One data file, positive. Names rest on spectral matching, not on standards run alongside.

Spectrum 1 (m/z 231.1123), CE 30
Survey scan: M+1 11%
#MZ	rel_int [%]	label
130.0650	17	C9H8N+ indolylmethyl (quinolinium)
146.0598	8	C9H8NO+ (C4H7NO lost)
154.0649	6	C11H8N+ (C2H7NO2 lost)
158.0962	100	C11H12N+ (C2H3NO2 lost)
159.0995	14
168.0805	14	C12H10N+ (CH5NO2 lost)
188.0703	38	C11H10NO2+ (C2H5N lost)
214.0858	34	C13H12NO2+ (NH3 lost)
229.0968	12
231.1123	12	C13H15N2O2+ (precursor)
Result: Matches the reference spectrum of Tetrahydroharman-3-carboxylic acid. Formula C13H14N2O2, ion [M+H]+, structure CC1NC(C(=O)O)Cc2c1[nH]c1ccccc21. (Alkaloids and derivatives > Harmala alkaloids). Retention time: 4.9 min.

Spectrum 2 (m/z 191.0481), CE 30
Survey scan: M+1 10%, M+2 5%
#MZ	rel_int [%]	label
71.0498	5	C4H7O+ (C2H4N2O2S lost)
100.0218	9	C4H6NS+ (C2H5NO3 lost)
103.0215	26	C4H7OS+ (C2H4N2O2 lost)
105.0007	4
122.0270	7	C3H8NO2S+ (C3H3NO lost)
144.1017	3
145.0428	3
146.0268	100	C5H8NO2S+ (CH3NO lost)
147.0304	5
191.0481	8	C6H11N2O3S+ (precursor)
Result: Likely formula C6H10N2O3S ([M+H]+, ion C6H11N2O3S+). Class: Carboxylic acids and derivatives. Confidence 0.84. Retention time: 4.9 min.

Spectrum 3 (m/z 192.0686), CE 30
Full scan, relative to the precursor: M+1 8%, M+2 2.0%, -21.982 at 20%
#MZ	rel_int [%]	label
71.0498	14	C4H7O+ (C3H7NO2S lost)
76.0222	3
100.0218	4	C4H6NS+ (C3H8O3 lost)
103.0215	100	C4H7OS+ (C3H7NO2 lost)
104.0247	5
105.0007	2
122.0271	27	C3H8NO2S+ (C4H6O lost)
144.1018	4
146.0268	26	C5H8NO2S+ (C2H6O lost)
175.0421	4
Result: Likely formula C7H13NO3S ([M+H]+, ion C7H14NO3S+). Class: Carboxylic acids and derivatives. Confidence 0.97. Retention time: 4.9 min.
Structure candidates for C7H13NO3S [M+H]+, most likely first: 18% CC(=O)CCSCC(N)C(=O)O (in silico); 6% 2-(4-hydroxybut-2-enylamino)-3-sulfanylpropanoic acid, O=C(O)C(CS)NCC=CCO; 4% 2-amino-3-(4-oxobutan-2-ylsulfanyl)propanoic acid, CC(CC=O)SCC(N)C(=O)O; 72% not listed

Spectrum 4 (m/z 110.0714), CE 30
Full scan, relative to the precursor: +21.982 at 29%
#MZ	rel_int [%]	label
55.0551	31	C4H7+ (CHN3 lost)
57.0528	10
70.0658	20	C4H8N+ (CN2 lost)
80.0581	21
81.0452	10	C4H5N2+ (CH3N lost)
81.0704	10
83.0497	36
83.0609	45	C4H7N2+ (HCN lost)
93.0451	21	C5H5N2+ (NH3 lost)
110.0714	100	C5H8N3+ (precursor)
Result: Composition C5H8N3+; not identified further. Possibly formed in the source. Confidence 1.00. Retention time: 4.9 min.

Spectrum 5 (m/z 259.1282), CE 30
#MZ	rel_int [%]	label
70.0658	19	C4H8N+ (C7H11NO5 lost)
84.0813	62	C5H10N+ (C6H9NO5 lost)
115.0867	20	C5H11N2O+ (C6H8O4 lost)
132.0113	25
195.1126	10	C10H15N2O2+ (CH2O2 + H2O lost)
205.0968	21	C11H13N2O2+ (3 H2O lost)
213.1230	65	C10H17N2O3+ (CH2O2 lost)
223.1074	16	C11H15N2O3+ (2 H2O lost)
241.1178	31	C11H17N2O4+ (H2O lost)
259.1284	100	C11H19N2O5+ (precursor)
Result: Likely formula C11H18N2O5 ([M+H]+, ion C11H19N2O5+). Class: Carboxylic acids and derivatives. Confidence 0.87. Retention time: 5.0 min.

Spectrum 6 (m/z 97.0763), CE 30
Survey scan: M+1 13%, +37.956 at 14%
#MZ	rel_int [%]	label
56.0503	2
68.0502	4	C4H6N+ (CH3N lost)
70.0658	57	C4H8N+ (HCN lost)
71.0691	2
80.0500	2
82.0530	1
95.0607	5
97.0763	100	C5H9N2+ (precursor)
Result: Composition C5H9N2+; not identified further. Confidence 1.00. Retention time: 5.0 min.
Structure candidates for C5H8N2 [M+H]+, most likely first: 7% 5-ethyl-1H-imidazole, CCc1cnc[nH]1; 4% 4,5-dimethyl-1H-imidazole, Cc1nc[nH]c1C; 89% not listed

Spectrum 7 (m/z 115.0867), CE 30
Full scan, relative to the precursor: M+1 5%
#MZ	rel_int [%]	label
70.0658	100	C4H8N+ (CH3NO lost)
71.0692	5
97.0764	6	C5H9N2+ (H2O lost)
115.0867	31	C5H11N2O+ (precursor)
Result: Composition C5H11N2O+; not identified further. Class: Carboxylic acids and derivatives. Confidence 1.00. Retention time: 5.1 min.
Structure candidates, most likely first: 29% 3-aminopiperidin-2-one, NC1CCCNC1=O as [M+H]+; 16% Ornithine, NCCCC(N)C(=O)O as [M+H-H2O]+; 4% prolinamide, NC(=O)C1CCCN1 as [M+H]+; 51% not listed

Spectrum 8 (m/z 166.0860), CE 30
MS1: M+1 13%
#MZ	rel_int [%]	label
103.0545	2	C8H7+ (CH5NO2 lost)
120.0809	100	C8H10N+ (CH2O2 lost)
121.0841	9
131.0491	4	C9H7O+ (H2O + NH3 lost)
166.0861	6	C9H12NO2+ (precursor)
Result: Putatively Phenylalanine (C9H11NO2, [M+H]+): NC(Cc1ccccc1)C(=O)O. (Organic acids and derivatives / Carboxylic acids and derivatives). Retention time: 5.1 min.

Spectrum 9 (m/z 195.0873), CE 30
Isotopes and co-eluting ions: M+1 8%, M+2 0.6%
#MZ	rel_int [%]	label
82.0530	3
110.0714	13	C5H8N3+ (C3H3NO2 lost)
122.0713	18	C6H8N3+ (C2H3NO2 lost)
138.0660	1
150.0660	15	C7H8N3O+ (CH3NO lost)
166.0609	5	C7H8N3O2+ (CH3N lost)
167.0925	44	C7H11N4O+ (CO lost)
168.0958	4
178.0608	10	C8H8N3O2+ (NH3 lost)
195.0874	100	C8H11N4O2+ (precursor)
Result: Composition C8H11N4O2+; not identified further. Class: Carboxylic acids and derivatives. Confidence 1.00. Retention time: 5.1 min.

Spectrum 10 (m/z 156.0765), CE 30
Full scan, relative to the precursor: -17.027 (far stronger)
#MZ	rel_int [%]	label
86.0605	20	C4H8NO+ (C2H2N2O lost)
110.0715	8	C5H8N3+ (CH2O2 lost)
110.0778	7
111.0554	6	C5H7N2O+ (CH3NO lost)
111.0812	13
114.0727	11
128.0817	100	C5H10N3O+ (CO lost)
138.0660	9	C6H8N3O+ (H2O lost)
141.0642	7
156.0765	96	C6H10N3O2+ (precursor)
Result: Composition C6H10N3O2+; not identified further. Possibly formed in the source. Confidence 0.93. Retention time: 5.2 min.

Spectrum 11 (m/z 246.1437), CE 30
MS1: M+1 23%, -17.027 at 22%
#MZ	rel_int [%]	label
70.0658	11	C4H8N+ (C6H12N2O4 lost)
72.0814	12	C4H10N+ (C6H10N2O4 lost)
86.0969	100	C5H12N+ (C5H8N2O4 lost)
133.0606	34	C4H9N2O3+ (C6H11NO lost)
146.0268	14
147.0761	9	C5H11N2O3+ (C5H9NO lost)
147.1125	6	C6H15N2O2+ (C4H5NO2 lost)
183.1125	6	C9H15N2O2+ (CH5NO2 lost)
228.1338	6	C10H18N3O3+ (H2O lost)
229.1178	6	C10H17N2O4+ (NH3 lost)
Result: Likely formula C10H19N3O4 ([M+H]+, ion C10H20N3O4+). Class: Carboxylic acids and derivatives. Confidence 0.91. Retention time: 5.2 min.

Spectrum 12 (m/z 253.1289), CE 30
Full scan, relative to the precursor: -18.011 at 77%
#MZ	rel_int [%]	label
110.0714	100	C5H8N3+ (C6H9NO3 lost)
115.0867	29	C5H11N2O+ (C6H6N2O2 lost)
122.0713	68	C6H8N3+ (C5H9NO3 lost)
146.0710	45	C8H8N3+ (C3H9NO3 lost)
156.0765	17	C6H10N3O2+ (C5H7NO lost)
235.0821	58
235.1185	43	C11H15N4O2+ (H2O lost)
236.1025	97	C11H14N3O3+ (NH3 lost)
251.1497	18
253.1290	26	C11H17N4O3+ (precursor)
Result: Likely formula C11H16N4O3 ([M+H]+, ion C11H17N4O3+). Class: Carboxylic acids and derivatives. Confidence 0.96. Retention time: 5.3 min.

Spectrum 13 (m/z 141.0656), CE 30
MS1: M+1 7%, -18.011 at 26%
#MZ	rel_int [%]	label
81.0452	14	C4H5N2+ (C2H4O2 lost)
95.0607	8	C5H7N2+ (CH2O2 lost)
123.0553	100	C6H7N2O+ (H2O lost)
124.0586	8
139.0523	12
141.0656	28	C6H9N2O2+ (precursor)
Result: Likely formula C6H8N2O2 ([M+H]+, ion C6H9N2O2+). Confidence 0.73. Retention time: 5.4 min.
Structure candidates for C6H8N2O2 [M+H]+, most likely first: 15% imidazole propionate, O=C(O)CCc1c[nH]cn1; 85% not listed

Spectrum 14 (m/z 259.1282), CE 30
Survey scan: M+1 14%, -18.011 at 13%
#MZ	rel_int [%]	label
70.0658	34	C4H8N+ (C7H11NO5 lost)
84.0813	86	C5H10N+ (C6H9NO5 lost)
98.0968	17	C6H12N+ (C5H7NO5 lost)
115.0867	49	C5H11N2O+ (C6H8O4 lost)
132.0113	18
146.0268	13
195.1125	16	C10H15N2O2+ (CH2O2 + H2O lost)
213.1230	100	C10H17N2O3+ (CH2O2 lost)
241.1749	13
259.1287	33	C11H19N2O5+ (precursor)
Result: Likely formula C11H18N2O5 ([M+H]+, ion C11H19N2O5+). Class: Carboxylic acids and derivatives. Confidence 0.88. Retention time: 5.4 min.

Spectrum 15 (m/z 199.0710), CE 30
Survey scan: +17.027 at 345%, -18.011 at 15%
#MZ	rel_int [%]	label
110.0714	49
125.0345	100	C5H5N2O2+ (C3H6O2 lost)
129.0658	35	C5H9N2O2+ (C3H2O2 lost)
139.0500	22	C6H7N2O2+ (C2H4O2 lost)
154.0884	20
154.1588	30
156.0766	35
157.0606	27	C6H9N2O3+ (C2H2O lost)
181.0604	96	C8H9N2O3+ (H2O lost)
199.0710	36	C8H11N2O4+ (precursor)
Result: Composition C8H11N2O4+; not identified further. Confidence 0.99. Retention time: 5.5 min.

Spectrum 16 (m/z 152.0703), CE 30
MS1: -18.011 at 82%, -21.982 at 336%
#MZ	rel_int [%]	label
74.0243	58	C2H4NO2+ (C6H6 lost)
78.9676	10
103.1135	12
104.1168	17
107.0493	21	C7H7O+ (CH3NO lost)
134.0599	100	C8H8NO+ (H2O lost)
135.0438	11	C8H7O2+ (NH3 lost)
135.0629	9
150.1219	14
152.0704	22	C8H10NO2+ (precursor)
Result: Composition C8H10NO2+; not identified further. Confidence 0.99. Retention time: 5.5 min.
Structure candidates for C8H9NO2 [M+H]+, most likely first: 10% 2-Amino-3-methylbenzoic acid, Cc1cccc(C(=O)O)c1N; 3% N-Methylanthranilic Acid, CNc1ccccc1C(=O)O; 87% not listed

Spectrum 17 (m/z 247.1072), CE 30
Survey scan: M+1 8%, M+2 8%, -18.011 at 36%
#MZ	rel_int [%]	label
70.0658	31	C4H8N+ (C9H7NO3 lost)
86.0969	51
133.0607	14	C4H9N2O3+ (C9H6 lost)
146.0268	17
156.0806	100	C11H10N+ (C2H5NO3 lost)
174.0911	24	C11H12NO+ (C2H3NO2 lost)
188.0703	19	C11H10NO2+ (C2H5NO lost)
201.1230	18
202.0986	31
230.0807	31	C13H12NO3+ (NH3 lost)
Result: Likely formula C13H14N2O3 ([M+H]+, ion C13H15N2O3+). Confidence 0.91. Retention time: 5.6 min.
Structure candidates for C13H14N2O3 [M+H]+, most likely first: 43% O=C(O)C1Cc2c([nH]c3ccccc23)C(CO)N1; 4% 2-amino-5-(1H-indol-3-yl)-4-oxopentanoic acid, NC(CC(=O)Cc1c[nH]c2ccccc12)C(=O)O; 53% not listed

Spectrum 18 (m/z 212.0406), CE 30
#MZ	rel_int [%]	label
70.0658	23	C4H8N+ (C2H6O3S2 lost)
89.0060	29	C3H5OS+ (C3H9NO2S lost)
90.0917	22	C4H12NO+ (C2H2O2S2 lost)
104.9830	18	C3H5S2+ (C3H9NO3 lost)
120.0114	33	C3H6NO2S+ (C3H8OS lost)
122.9933	100	C3H7OS2+ (C3H7NO2 lost)
123.0110	13	C3H7O3S+ (C3H7NS lost)
147.0939	11
150.0856	16
195.0760	10
Result: Likely formula C6H13NO3S2 ([M+H]+, ion C6H14NO3S2+). Class: Carboxylic acids and derivatives. Confidence 0.97. Retention time: 5.6 min.

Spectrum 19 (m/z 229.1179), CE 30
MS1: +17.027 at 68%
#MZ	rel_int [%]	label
70.0658	21	C4H8N+ (C6H9NO4 lost)
84.0812	19	C5H10N+ (C5H7NO4 lost)
116.0707	20	C5H10NO2+ (C5H7NO2 lost)
151.9832	22
165.1020	36	C9H13N2O+ (CH2O2 + H2O lost)
183.0914	32
183.1124	100	C9H15N2O2+ (CH2O2 lost)
184.1077	30
227.1385	23
229.1173	22	C10H17N2O4+ (precursor)
Result: Composition C10H17N2O4+; not identified further. Class: Carboxylic acids and derivatives. Confidence 0.97. Retention time: 5.6 min.

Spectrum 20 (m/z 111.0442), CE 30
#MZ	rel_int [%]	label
53.0394	3
55.0551	74	C4H7+ (C2O2 lost)
56.0584	4
65.0393	18	C5H5+ (CH2O2 lost)
69.0342	20	C4H5O+ (C2H2O lost)
70.0658	4
82.0419	3
83.0496	100	C5H7O+ (CO lost)
84.0530	6
111.0442	31	C6H7O2+ (precursor)
Result: Likely formula C6H6O2 ([M+H]+, ion C6H7O2+). Confidence 0.95. Retention time: 5.6 min.
Structure candidates for C6H6O2 [M+H]+, most likely first: 39% 2-Furanacetaldehyde, O=CCc1ccco1; 5% Hydroquinone, Oc1ccc(O)cc1; 4% Resorcinol, Oc1cccc(O)c1; 3% 2-(furan-3-yl)acetaldehyde, O=CCc1ccoc1; 49% not listed

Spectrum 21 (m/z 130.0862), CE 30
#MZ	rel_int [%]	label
84.0813	5	C5H10N+ (CH2O2 lost)
86.0969	100	C5H12N+ (CO2 lost)
Result: Composition C6H12NO2+; not identified further. Confidence 1.00. Retention time: 5.6 min.

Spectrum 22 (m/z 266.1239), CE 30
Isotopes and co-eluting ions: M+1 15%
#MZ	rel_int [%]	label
110.0714	30	C5H8N3+ (C6H8N2O3 lost)
176.0815	17	C9H10N3O+ (C2H6N2O2 lost)
204.0764	9	C10H10N3O2+ (CH6N2O lost)
220.1189	13	C10H14N5O+ (CH2O2 lost)
221.1029	72	C10H13N4O2+ (CH3NO lost)
222.1068	8
248.1136	15	C11H14N5O2+ (H2O lost)
249.0977	100	C11H13N4O3+ (NH3 lost)
250.1014	13
266.1242	12	C11H16N5O3+ (precursor)
Result: Likely formula C11H15N5O3 ([M+H]+, ion C11H16N5O3+). Class: Carboxylic acids and derivatives. Confidence 0.93. Retention time: 5.6 min.
Structure candidates, most likely first: 19% NC(=O)CCC1NC(=O)C(Cc2cnc[nH]2)NC1=O as [M+H]+ (in silico); 4% glutaminylhistidine, NC(=O)CCC(N)C(=O)NC(Cc1cnc[nH]1)C(=O)O as [M+H-H2O]+; 77% not listed

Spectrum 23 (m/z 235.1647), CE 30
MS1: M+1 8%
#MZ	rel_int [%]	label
118.0863	100	C5H12NO2+ (C5H11NO2 lost)
119.0896	6
Result: Composition C10H23N2O4+; not identified further. Class: Carboxylic acids and derivatives. Confidence 0.97. Retention time: 5.7 min.

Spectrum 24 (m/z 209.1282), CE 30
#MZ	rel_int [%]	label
87.0445	78	C4H7O2+ (C7H10N2 lost)
94.0655	77	C6H8N+ (C5H9NO2 lost)
123.0917	64	C7H11N2+ (C4H6O2 lost)
136.0755	45	C8H10NO+ (C3H7NO lost)
146.0453	59
146.0598	47	C9H8NO+ (C2H9NO lost)
162.0911	100	C10H12NO+ (CH5NO lost)
164.1180	27
192.0651	50
209.1281	98	C11H17N2O2+ (precursor)
Result: Composition C11H17N2O2+; not identified further. Confidence 0.93. Retention time: 5.7 min.

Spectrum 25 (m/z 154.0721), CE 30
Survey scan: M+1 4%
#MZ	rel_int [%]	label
109.0509	1	C4H5N4+ (CH3NO lost)
126.0774	61
127.0744	1
127.0807	3
136.0616	21	C5H6N5+ (H2O lost)
137.0457	2	C5H5N4O+ (NH3 lost)
154.0721	100	C5H8N5O+ (precursor)
Result: Level 2: C5H7N5O | [M+H]+ | Nc1ncnc(N)c1NC=O. Belongs to Organoheterocyclic compounds > Diazines. Retention time: 5.8 min.

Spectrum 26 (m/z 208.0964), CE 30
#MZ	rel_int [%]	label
94.0655	65	C6H8N+ (C5H6O3 lost)
136.0755	36	C8H10NO+ (C3H4O2 lost)
146.0454	20
146.0598	32	C9H8NO+ (C2H6O2 lost)
150.0548	17	C8H8NO2+ (C3H6O lost)
162.0911	100	C10H12NO+ (CH2O2 lost)
174.0547	20	C10H8NO2+ (CH6O lost)
179.0924	19
192.0651	43	C10H10NO3+ (CH4 lost)
208.0966	85	C11H14NO3+ (precursor)
Result: Likely formula C11H13NO3 ([M+H]+, ion C11H14NO3+). Confidence 0.93. Retention time: 5.8 min.

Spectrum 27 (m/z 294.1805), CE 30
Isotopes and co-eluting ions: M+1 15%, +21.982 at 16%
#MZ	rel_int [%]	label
84.0813	100	C5H10N+
86.0969	8	C5H12N+
118.0864	16	C5H12NO2+ (C10H12N2O lost)
120.0808	92	C8H10N+ (C7H14N2O3 lost)
121.0841	8
130.0862	50	C6H12NO2+ (C9H12N2O lost)
147.1126	94	C6H15N2O2+ (C9H9NO lost)
231.1488	56	C14H19N2O+ (CH5NO2 lost)
232.1524	10
294.1806	48	C15H24N3O3+ (precursor)
Result: Ion C15H24N3O3+; neutral C15H23N3O3, RDBE 6; structure open. Retention time: 5.8 min.

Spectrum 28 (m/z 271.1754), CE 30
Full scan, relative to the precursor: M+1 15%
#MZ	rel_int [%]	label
70.0658	19	C4H8N+
112.0871	12	C5H10N3+ (C7H13NO3 lost)
122.0714	4	C6H8N3+ (C6H15NO3 lost)
137.0457	5	C5H5N4O+ (C7H18O2 lost)
140.0556	4
211.1074	5	C10H15N2O3+ (C2H8N2 lost)
225.1705	7	C11H21N4O+ (CH2O2 lost)
228.1703	16	C11H22N3O2+ (HNCO lost)
254.1495	5	C12H20N3O3+ (NH3 lost)
271.1759	100	C12H23N4O3+ (precursor)
Result: Tentative composition C12H23N4O3+. Confidence 0.73. Retention time: 5.9 min.

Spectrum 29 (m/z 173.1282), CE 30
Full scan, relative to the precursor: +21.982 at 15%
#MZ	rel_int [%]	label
70.0658	2
86.0969	100	C5H12N+ (C3H5NO2 lost)
87.1002	6
127.1042	2
128.1075	5	C7H14NO+ (CH3NO lost)
132.1018	34	C6H14NO2+ (C2H3N lost)
133.1051	4
155.0813	3
158.0599	3
171.1125	5
Result: Composition C8H17N2O2+; not identified further. Class: Carboxylic acids and derivatives. Confidence 0.99. Retention time: 5.9 min.

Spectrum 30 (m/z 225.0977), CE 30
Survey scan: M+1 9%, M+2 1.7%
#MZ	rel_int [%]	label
110.0715	7	C5H8N3+ (C4H5NO3 lost)
152.0816	7	C7H10N3O+ (C2H3NO2 lost)
166.0609	8	C7H8N3O2+ (C2H5NO lost)
167.0926	11	C7H11N4O+ (C2H2O2 lost)
179.0925	24	C8H11N4O+ (CH2O2 lost)
195.0874	19	C8H11N4O2+ (CH2O lost)
197.1030	14	C8H13N4O2+ (CO lost)
207.0873	31	C9H11N4O2+ (H2O lost)
208.0713	6	C9H10N3O3+ (NH3 lost)
225.0978	100	C9H13N4O3+ (precursor)
Result: Likely formula C9H12N4O3 ([M+H]+, ion C9H13N4O3+). Class: Carboxylic acids and derivatives. Confidence 0.97. Retention time: 5.9 min.
Structure candidates for C9H12N4O3 [M+H]+, most likely first: 15% O=C1NC(Cc2cnc[nH]2)C(=O)NC1CO (in silico); 85% not listed

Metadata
Species: Mus musculus gut microbiota
Acquired on: Thermo Q Exactive Orbitrap
Sample: method: HILIC positive mode; material: culture medium of fecal microbiota; treatment: 13C-inulin; time: 24 h; dose: 4 g/L; matrix: Media
Dataset: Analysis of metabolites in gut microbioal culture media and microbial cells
